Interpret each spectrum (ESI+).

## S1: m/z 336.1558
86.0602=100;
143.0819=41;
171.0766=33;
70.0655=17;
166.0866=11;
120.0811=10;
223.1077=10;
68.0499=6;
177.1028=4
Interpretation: Ion C16H22N3O5+, likely [M+H]+ of C16H21N3O5; structure open. Likely class: Carboxylic acids and derivatives. RT 1.4 min.
Annotated peaks: 68.0499: C4H6N+ | 70.0655: C4H8N+ | 86.0602: C4H8NO+ | 120.0811: C8H10N+ | 143.0819: C6H11N2O2+ | 166.0866: C9H12NO2+ | 171.0766: C7H11N2O3+ | 177.1028: C10H13N2O+ | 223.1077: C11H15N2O3+
Possible structures for C16H21N3O5 [M+H]+ (probability): O=C(CNC(=O)C1CC(O)CN1)NC(Cc1ccccc1)C(=O)O (in silico) 0.22 | other 0.78

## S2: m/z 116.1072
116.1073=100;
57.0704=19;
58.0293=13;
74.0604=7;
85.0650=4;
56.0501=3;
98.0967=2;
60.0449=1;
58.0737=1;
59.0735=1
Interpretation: Ion formula C6H14NO+; adduct and structure open. RT 1.2 min.
Annotated peaks: 56.0501: C3H6N+ loss of C3H8O | 57.0704: C4H9+ loss of C2H5NO | 58.0293: C2H4NO+ loss of C4H10 | 60.0449: C2H6NO+ loss of C4H8 | 74.0604: C3H8NO+ loss of C3H6 | 85.0650: C5H9O+ loss of CH5N | 98.0967: C6H12N+ loss of H2O | 116.1073: C6H14NO+ precursor

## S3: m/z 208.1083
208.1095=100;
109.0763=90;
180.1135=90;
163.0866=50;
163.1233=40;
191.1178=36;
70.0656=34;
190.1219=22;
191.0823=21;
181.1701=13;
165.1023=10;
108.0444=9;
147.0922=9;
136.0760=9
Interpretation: Ion formula C10H14N3O2+; adduct and structure open. RT 1.3 min.
Annotated peaks: 70.0656: C4H8N+ | 108.0444: C6H6NO+ | 109.0763: C6H9N2+ loss of C4H5NO2 | 136.0760: C8H10NO+ loss of C2H4N2O | 147.0922: C9H11N2+ loss of CH3NO2 | 163.0866: C9H11N2O+ loss of CH3NO | 165.1023: C9H13N2O+ loss of HNCO | 180.1135: C9H14N3O+ loss of CO | 191.0823: C10H11N2O2+ loss of NH3 | 208.1095: C10H14N3O2+ precursor

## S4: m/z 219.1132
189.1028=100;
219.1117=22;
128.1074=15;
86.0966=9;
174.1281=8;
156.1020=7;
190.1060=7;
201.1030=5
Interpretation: Ion C12H15N2O2+, likely [M+H]+ of C12H14N2O2; structure open. RT 1.5 min.
Annotated peaks: 189.1028: C11H13N2O+ loss of CH2O | 201.1030: C12H13N2O+ loss of H2O | 219.1117: C12H15N2O2+ precursor

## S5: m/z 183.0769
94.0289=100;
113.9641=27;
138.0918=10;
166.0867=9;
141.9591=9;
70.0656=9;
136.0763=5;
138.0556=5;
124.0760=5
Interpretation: Ion C8H11N2O3+, likely [M+H]+ of C8H10N2O3; structure open. Likely class: Carboxylic acids and derivatives. RT 1.3 min.
Annotated peaks: 70.0656: C4H8N+ | 94.0289: C5H4NO+ loss of C3H7NO2 | 124.0760: C7H10NO+ loss of CHNO2 | 138.0556: C7H8NO2+ loss of CH3NO
Possible structures for C8H10N2O3 [M+H]+ (probability): 2-(1H-pyrrole-2-carbonylamino)propanoic acid, CC(NC(=O)c1ccc[nH]1)C(=O)O 0.14 | other 0.86

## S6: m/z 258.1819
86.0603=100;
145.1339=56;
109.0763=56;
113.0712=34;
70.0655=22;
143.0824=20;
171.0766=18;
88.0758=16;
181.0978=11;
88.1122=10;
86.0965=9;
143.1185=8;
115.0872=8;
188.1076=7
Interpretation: Ion C12H24N3O3+, likely [M+H]+ of C12H23N3O3; structure open. Likely class: Carboxylic acids and derivatives. RT 1.3 min.
Annotated peaks: 70.0655: C4H8N+ | 86.0603: C4H8NO+ | 86.0965: C5H12N+ | 88.0758: C4H10NO+ | 88.1122: C5H14N+ | 109.0763: C6H9N2+ | 113.0712: C5H9N2O+ | 115.0872: C5H11N2O+ | 143.0824: C6H11N2O2+ | 143.1185: C7H15N2O+ | 145.1339: C7H17N2O+ | 171.0766: C7H11N2O3+ loss of C5H13N | 181.0978: C9H13N2O2+ loss of C3H11NO
Possible structures for C12H23N3O3 [M+H]+ (probability): CC(C)CCNC(=O)CNC(=O)C1CC(O)CN1 (in silico) 0.14 | CCC(C)CNC(=O)CNC(=O)C1CC(O)CN1 (in silico) 0.04 | other 0.82

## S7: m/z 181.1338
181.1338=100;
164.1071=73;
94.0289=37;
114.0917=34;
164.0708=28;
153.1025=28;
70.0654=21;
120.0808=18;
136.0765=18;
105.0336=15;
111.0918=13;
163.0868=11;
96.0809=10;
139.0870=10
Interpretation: Ion C10H17N2O+, likely [M+H]+ of C10H16N2O; structure open. RT 1.5 min.
Annotated peaks: 70.0654: C4H8N+ | 94.0289: C5H4NO+ loss of C5H13N | 96.0809: C6H10N+ loss of C4H7NO | 111.0918: C6H11N2+ loss of C4H6O | 114.0917: C6H12NO+ loss of C4H5N | 120.0808: C8H10N+ loss of C2H7NO | 136.0765: C8H10NO+ loss of C2H7N | 139.0870: C7H11N2O+ loss of C3H6 | 153.1025: C8H13N2O+ loss of C2H4 | 164.1071: C10H14NO+ loss of NH3 | 181.1338: C10H17N2O+ precursor

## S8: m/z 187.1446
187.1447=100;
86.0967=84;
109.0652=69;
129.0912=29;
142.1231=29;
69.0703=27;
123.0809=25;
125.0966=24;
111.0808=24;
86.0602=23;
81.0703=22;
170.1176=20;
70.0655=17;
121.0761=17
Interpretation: Ion formula C9H19N2O2+; adduct and structure open. RT 1.2 min.
Annotated peaks: 69.0703: C5H9+ | 70.0655: C4H8N+ | 81.0703: C6H9+ | 86.0602: C4H8NO+ | 86.0967: C5H12N+ | 109.0652: C7H9O+ loss of C2H10N2O | 111.0808: C7H11O+ loss of C2H8N2O | 121.0761: C7H9N2+ loss of C2H10O2 | 123.0809: C8H11O+ loss of CH8N2O | 125.0966: C8H13O+ loss of CH6N2O | 129.0912: C7H13O2+ loss of C2H6N2 | 142.1231: C8H16NO+ loss of CH3NO | 170.1176: C9H16NO2+ loss of NH3 | 187.1447: C9H19N2O2+ precursor

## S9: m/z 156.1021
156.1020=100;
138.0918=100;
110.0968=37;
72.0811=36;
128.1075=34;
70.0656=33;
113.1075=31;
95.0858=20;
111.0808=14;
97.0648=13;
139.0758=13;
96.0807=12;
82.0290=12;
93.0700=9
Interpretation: Ion formula C8H14NO2+; adduct and structure open. RT 1.4 min.
Annotated peaks: 70.0656: C4H8N+ loss of C4H6O2 | 72.0811: C4H10N+ loss of C4H4O2 | 82.0290: C4H4NO+ loss of C4H10O | 93.0700: C7H9+ loss of CH5NO2 | 95.0858: C7H11+ loss of CH3NO2 | 96.0807: C6H10N+ loss of C2H4O2 | 97.0648: C6H9O+ loss of C2H5NO | 110.0968: C7H12N+ loss of CH2O2 | 111.0808: C7H11O+ loss of CH3NO | 128.1075: C7H14NO+ loss of CO | 138.0918: C8H12NO+ loss of H2O | 139.0758: C8H11O2+ loss of NH3 | 156.1020: C8H14NO2+ precursor

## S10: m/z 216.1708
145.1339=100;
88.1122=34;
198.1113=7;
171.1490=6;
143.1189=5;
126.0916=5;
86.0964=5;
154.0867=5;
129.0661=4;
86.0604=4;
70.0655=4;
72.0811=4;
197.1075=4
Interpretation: Ion C10H22N3O2+, likely [M+H]+ of C10H21N3O2; structure open. Likely class: Carboxylic acids and derivatives. RT 1.2 min.
Annotated peaks: 70.0655: C4H8N+ | 72.0811: C4H10N+ | 86.0604: C4H8NO+ | 86.0964: C5H12N+ | 88.1122: C5H14N+ | 126.0916: C7H12NO+ loss of C3H10N2O | 129.0661: C5H9N2O2+ loss of C5H13N | 143.1189: C7H15N2O+ loss of C3H7NO | 145.1339: C7H17N2O+ loss of C3H5NO | 171.1490: C9H19N2O+ loss of CH3NO

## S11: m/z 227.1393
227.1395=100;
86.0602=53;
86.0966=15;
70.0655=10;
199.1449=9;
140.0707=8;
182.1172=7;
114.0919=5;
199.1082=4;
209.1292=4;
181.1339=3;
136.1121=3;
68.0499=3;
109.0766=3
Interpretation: Level 3: C11H18N2O3 | [M+H]+ | cyclo(L-Leu-L-4-Hyp) or isomer | CC(C)CC1NC(=O)C2CC(O)CN2C1=O. (Organic acids and derivatives > Carboxylic acids and derivatives). RT 1.3 min.
Annotated peaks: 68.0499: C4H6N+ | 70.0655: C4H8N+ | 86.0602: C4H8NO+ | 86.0966: C5H12N+ | 114.0919: C6H12NO+ | 136.1121: C9H14N+ loss of C2H5NO3 | 181.1339: C10H17N2O+ loss of CH2O2 | 182.1172: C10H16NO2+ loss of CH3NO | 199.1449: C10H19N2O2+ loss of CO | 227.1395: C11H19N2O3+ precursor

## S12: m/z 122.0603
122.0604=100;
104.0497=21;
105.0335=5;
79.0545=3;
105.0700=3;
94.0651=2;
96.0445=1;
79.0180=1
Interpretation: Ion formula C7H8NO+; adduct and structure open. RT 1.3 min.
Annotated peaks: 79.0180: C5H3O+ loss of C2H5N | 79.0545: C6H7+ loss of HNCO | 94.0651: C6H8N+ loss of CO | 96.0445: C5H6NO+ loss of C2H2 | 104.0497: C7H6N+ loss of H2O | 105.0335: C7H5O+ loss of NH3 | 122.0604: C7H8NO+ precursor

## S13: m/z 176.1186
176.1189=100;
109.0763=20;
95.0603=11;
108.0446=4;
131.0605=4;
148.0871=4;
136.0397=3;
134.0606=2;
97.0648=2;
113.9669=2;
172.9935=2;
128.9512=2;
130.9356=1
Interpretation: Ion formula C10H14N3+; adduct and structure open. RT 1.2 min.
Annotated peaks: 95.0603: C5H7N2+ loss of C5H7N | 109.0763: C6H9N2+ loss of C4H5N | 131.0605: C8H7N2+ loss of C2H7N | 148.0871: C8H10N3+ loss of C2H4 | 176.1189: C10H14N3+ precursor

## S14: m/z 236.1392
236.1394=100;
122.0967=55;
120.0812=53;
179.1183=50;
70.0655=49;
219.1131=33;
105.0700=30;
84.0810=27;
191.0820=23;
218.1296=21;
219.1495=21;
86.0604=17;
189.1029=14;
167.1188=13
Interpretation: Ion formula probably C12H18N3O2+. RT 1.5 min.
Annotated peaks: 70.0655: C4H8N+ | 84.0810: C5H10N+ | 86.0604: C4H8NO+ | 105.0700: C8H9+ | 120.0812: C8H10N+ | 122.0967: C8H12N+ | 167.1188: C9H15N2O+ loss of C3H3NO | 179.1183: C10H15N2O+ loss of C2H3NO | 189.1029: C11H13N2O+ loss of CH5NO | 191.0820: C10H11N2O2+ loss of C2H7N | 218.1296: C12H16N3O+ loss of H2O | 219.1131: C12H15N2O2+ loss of NH3 | 236.1394: C12H18N3O2+ precursor

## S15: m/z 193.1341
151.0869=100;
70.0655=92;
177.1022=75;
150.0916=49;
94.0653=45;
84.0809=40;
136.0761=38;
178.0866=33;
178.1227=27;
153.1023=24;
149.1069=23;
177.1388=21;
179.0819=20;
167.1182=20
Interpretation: Ion formula probably C11H17N2O+. RT 1.2 min.
Annotated peaks: 70.0655: C4H8N+ | 84.0809: C5H10N+ | 94.0653: C6H8N+ loss of C5H9NO | 136.0761: C8H10NO+ loss of C3H7N | 149.1069: C9H13N2+ loss of C2H4O | 150.0916: C9H12NO+ loss of C2H5N | 151.0869: C8H11N2O+ loss of C3H6 | 153.1023: C8H13N2O+ loss of C3H4 | 167.1182: C9H15N2O+ loss of C2H2 | 177.1022: C10H13N2O+ loss of CH4

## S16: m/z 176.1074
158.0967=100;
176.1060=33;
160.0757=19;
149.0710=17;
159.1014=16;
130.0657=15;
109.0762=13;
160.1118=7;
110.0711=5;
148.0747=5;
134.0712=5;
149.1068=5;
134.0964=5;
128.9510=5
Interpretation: Ion formula C11H14NO+; adduct and structure open. RT 1.3 min.
Annotated peaks: 130.0657: C9H8N+ loss of C2H6O | 134.0964: C9H12N+ loss of C2H2O | 158.0967: C11H12N+ loss of H2O | 160.0757: C10H10NO+ loss of CH4 | 176.1060: C11H14NO+ precursor

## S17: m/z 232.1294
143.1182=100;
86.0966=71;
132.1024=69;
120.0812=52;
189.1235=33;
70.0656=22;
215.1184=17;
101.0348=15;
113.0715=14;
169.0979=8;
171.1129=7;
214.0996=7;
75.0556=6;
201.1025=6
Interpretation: Ion C9H18N3O4+, likely [M+H]+ of C9H17N3O4; structure open. Likely class: Carboxylic acids and derivatives. RT 1.5 min.
Annotated peaks: 70.0656: C4H8N+ | 75.0556: C2H7N2O+ | 86.0966: C5H12N+ | 101.0348: C3H5N2O2+ | 113.0715: C5H9N2O+ | 120.0812: C8H10N+ | 132.1024: C6H14NO2+ | 143.1182: C7H15N2O+ loss of C2H3NO3 | 169.0979: C8H13N2O2+ loss of CH5NO2 | 171.1129: C8H15N2O2+ loss of CH3NO2 | 189.1235: C8H17N2O3+ loss of HNCO
Possible structures for C9H17N3O4 [M+H]+ (probability): CC(C)CC(NC(=O)CNC(N)=O)C(=O)O (in silico) 0.09 | CCC(C)C(NC(=O)CNC(N)=O)C(=O)O (in silico) 0.03 | other 0.88

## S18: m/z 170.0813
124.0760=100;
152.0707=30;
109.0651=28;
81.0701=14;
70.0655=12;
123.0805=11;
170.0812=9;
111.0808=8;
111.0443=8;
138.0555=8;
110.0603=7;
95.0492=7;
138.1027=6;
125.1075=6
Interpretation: Ion formula C8H12NO3+; adduct and structure open. RT 1.4 min.
Annotated peaks: 70.0655: C4H8N+ | 81.0701: C6H9+ loss of C2H3NO3 | 95.0492: C6H7O+ loss of C2H5NO2 | 109.0651: C7H9O+ loss of CH3NO2 | 110.0603: C6H8NO+ loss of C2H4O2 | 111.0443: C6H7O2+ loss of C2H5NO | 111.0808: C7H11O+ loss of CHNO2 | 124.0760: C7H10NO+ loss of CH2O2 | 138.0555: C7H8NO2+ loss of CH4O | 152.0707: C8H10NO2+ loss of H2O | 170.0812: C8H12NO3+ precursor

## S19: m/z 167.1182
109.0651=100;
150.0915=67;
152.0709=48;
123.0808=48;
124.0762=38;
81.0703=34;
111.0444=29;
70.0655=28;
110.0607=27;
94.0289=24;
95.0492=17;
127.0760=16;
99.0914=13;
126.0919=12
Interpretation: Ion formula C9H15N2O+; adduct and structure open. RT 1.3 min.
Annotated peaks: 70.0655: C4H8N+ loss of C5H7NO | 81.0703: C6H9+ loss of C3H6N2O | 94.0289: C5H4NO+ loss of C4H11N | 95.0492: C6H7O+ loss of C3H8N2 | 99.0914: C5H11N2+ loss of C4H4O | 109.0651: C7H9O+ loss of C2H6N2 | 110.0607: C6H8NO+ loss of C3H7N | 123.0808: C8H11O+ loss of CH4N2 | 124.0762: C7H10NO+ loss of C2H5N | 126.0919: C7H12NO+ loss of C2H3N | 150.0915: C9H12NO+ loss of NH3

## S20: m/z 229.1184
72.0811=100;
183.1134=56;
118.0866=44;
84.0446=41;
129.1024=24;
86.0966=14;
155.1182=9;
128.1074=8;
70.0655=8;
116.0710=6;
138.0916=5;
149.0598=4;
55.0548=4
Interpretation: Ion formula C10H17N2O4+; adduct and structure open. Likely class: Carboxylic acids and derivatives. RT 1.5 min.
Annotated peaks: 55.0548: C4H7+ | 70.0655: C4H8N+ | 72.0811: C4H10N+ | 84.0446: C4H6NO+ | 86.0966: C5H12N+ | 116.0710: C5H10NO2+ | 118.0866: C5H12NO2+ | 128.1074: C7H14NO+ | 129.1024: C6H13N2O+ | 138.0916: C8H12NO+ loss of C2H5NO3 | 149.0598: C9H9O2+ loss of CH8N2O2 | 155.1182: C8H15N2O+ loss of C2H2O3 | 183.1134: C9H15N2O2+ loss of CH2O2
Possible structures for C10H16N2O4 [M+H]+ (probability): Pyroglutamylvaline, CC(C)C(NC(=O)C1CCC(=O)N1)C(=O)O 0.29 | 3-(3,6-dioxo-5-propan-2-ylpiperazin-2-yl)propanoic acid, CC(C)C1NC(=O)C(CCC(=O)O)NC1=O 0.07 | other 0.64

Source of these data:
Sample origin: Homo sapiens
Acquired on: Q Exactive
Preparation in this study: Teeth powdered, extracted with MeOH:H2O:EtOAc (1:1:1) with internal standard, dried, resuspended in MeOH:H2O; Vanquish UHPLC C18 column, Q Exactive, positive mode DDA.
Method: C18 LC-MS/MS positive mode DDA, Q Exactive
Material: tooth crown (enamel and dentin)
Treatment: hydrogen peroxide bleaching
Title: phase 3 300 human teeth samples
